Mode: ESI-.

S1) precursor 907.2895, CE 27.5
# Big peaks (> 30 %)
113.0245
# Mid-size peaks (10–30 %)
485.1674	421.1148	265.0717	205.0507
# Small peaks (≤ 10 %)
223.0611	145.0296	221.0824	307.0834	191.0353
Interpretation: No confident match or formula.

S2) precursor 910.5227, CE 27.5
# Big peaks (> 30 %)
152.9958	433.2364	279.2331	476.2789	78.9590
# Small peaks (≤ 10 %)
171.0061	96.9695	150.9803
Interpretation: Unknown.

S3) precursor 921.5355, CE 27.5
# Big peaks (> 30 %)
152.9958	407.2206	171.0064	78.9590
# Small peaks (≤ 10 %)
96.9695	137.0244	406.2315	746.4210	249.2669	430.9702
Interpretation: No confident match or formula.

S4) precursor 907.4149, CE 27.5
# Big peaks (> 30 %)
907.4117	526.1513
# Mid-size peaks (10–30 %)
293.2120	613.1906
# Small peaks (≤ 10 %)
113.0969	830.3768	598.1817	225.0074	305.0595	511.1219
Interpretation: No annotation.

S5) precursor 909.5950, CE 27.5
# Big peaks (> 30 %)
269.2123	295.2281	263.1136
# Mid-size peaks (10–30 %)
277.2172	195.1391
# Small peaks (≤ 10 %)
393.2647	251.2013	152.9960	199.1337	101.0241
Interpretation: Unassigned.

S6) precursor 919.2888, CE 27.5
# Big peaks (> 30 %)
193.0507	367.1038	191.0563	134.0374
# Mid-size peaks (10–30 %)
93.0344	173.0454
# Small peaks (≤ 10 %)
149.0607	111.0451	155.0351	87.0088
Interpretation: Unassigned.

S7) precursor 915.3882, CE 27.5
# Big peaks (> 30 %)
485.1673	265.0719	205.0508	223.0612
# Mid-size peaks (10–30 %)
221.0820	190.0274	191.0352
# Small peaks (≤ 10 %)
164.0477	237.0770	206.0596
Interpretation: No confident match or formula.

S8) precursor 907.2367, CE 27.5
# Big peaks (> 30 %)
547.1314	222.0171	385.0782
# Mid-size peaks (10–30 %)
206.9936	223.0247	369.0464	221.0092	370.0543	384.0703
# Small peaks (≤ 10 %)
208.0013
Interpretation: Unknown.

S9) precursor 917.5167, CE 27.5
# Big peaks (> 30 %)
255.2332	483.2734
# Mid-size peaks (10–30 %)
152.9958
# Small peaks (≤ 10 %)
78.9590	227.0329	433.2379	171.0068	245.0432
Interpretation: No confident match or formula.

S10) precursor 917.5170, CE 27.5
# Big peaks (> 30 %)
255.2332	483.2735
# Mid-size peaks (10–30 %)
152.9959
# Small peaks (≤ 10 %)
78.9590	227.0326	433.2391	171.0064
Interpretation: Unassigned.

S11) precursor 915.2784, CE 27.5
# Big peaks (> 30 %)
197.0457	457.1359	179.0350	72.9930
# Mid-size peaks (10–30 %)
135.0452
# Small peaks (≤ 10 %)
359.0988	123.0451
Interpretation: The ion is C40H51O24-. Class: Saccharolipids. (p = 0.97).
Annotated peaks: 457.1359 C20H25O12-; 359.0988 C15H19O10-; 197.0457 C9H9O5-; 179.0350 C9H7O4-; 135.0452 C8H7O2-; 123.0451 C7H7O2-; 72.9930 C2HO3-

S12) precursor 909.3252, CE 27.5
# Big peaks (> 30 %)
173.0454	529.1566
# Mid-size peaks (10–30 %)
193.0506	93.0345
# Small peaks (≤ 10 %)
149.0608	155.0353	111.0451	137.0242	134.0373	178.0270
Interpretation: Not annotated.

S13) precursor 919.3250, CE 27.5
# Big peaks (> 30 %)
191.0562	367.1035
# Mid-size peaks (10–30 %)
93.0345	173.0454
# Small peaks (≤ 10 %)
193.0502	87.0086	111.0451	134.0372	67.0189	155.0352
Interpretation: Unknown.

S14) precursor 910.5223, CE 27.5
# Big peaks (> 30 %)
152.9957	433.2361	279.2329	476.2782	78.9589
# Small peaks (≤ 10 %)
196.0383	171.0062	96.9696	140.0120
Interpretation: No annotation.

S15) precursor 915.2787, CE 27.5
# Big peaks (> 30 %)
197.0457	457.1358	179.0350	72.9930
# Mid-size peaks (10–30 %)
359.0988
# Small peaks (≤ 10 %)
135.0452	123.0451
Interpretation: The ion is C40H51O24-. Class: Saccharolipids. (p = 0.97).
Annotated peaks: 457.1358 C20H25O12-; 359.0988 C15H19O10-; 197.0457 C9H9O5-; 179.0350 C9H7O4-; 135.0452 C8H7O2-; 123.0451 C7H7O2-; 72.9930 C2HO3-

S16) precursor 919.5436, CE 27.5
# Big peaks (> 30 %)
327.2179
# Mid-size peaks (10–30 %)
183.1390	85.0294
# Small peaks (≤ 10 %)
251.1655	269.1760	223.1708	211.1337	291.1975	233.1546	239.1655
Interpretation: No confident match or formula.

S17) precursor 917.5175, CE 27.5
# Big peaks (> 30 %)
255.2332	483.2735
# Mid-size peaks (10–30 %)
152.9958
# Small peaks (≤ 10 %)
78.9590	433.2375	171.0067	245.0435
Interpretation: Unknown.

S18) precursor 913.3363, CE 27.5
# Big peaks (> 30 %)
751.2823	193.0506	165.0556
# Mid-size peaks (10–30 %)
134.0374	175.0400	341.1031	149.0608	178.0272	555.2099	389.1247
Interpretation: Unassigned.

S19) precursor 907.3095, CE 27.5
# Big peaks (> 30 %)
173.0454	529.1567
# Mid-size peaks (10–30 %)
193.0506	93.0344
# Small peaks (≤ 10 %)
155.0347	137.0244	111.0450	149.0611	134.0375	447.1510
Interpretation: Unassigned.

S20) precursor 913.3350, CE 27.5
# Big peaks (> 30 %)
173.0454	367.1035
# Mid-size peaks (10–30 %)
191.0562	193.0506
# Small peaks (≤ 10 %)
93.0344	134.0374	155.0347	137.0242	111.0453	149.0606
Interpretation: No confident match or formula.

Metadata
Species named by the depositors: Coptis chinensis
MS platform: Q Exactive
Project: Reference metabolome of Coptis chinensis, several tissues, redundant spectra removed
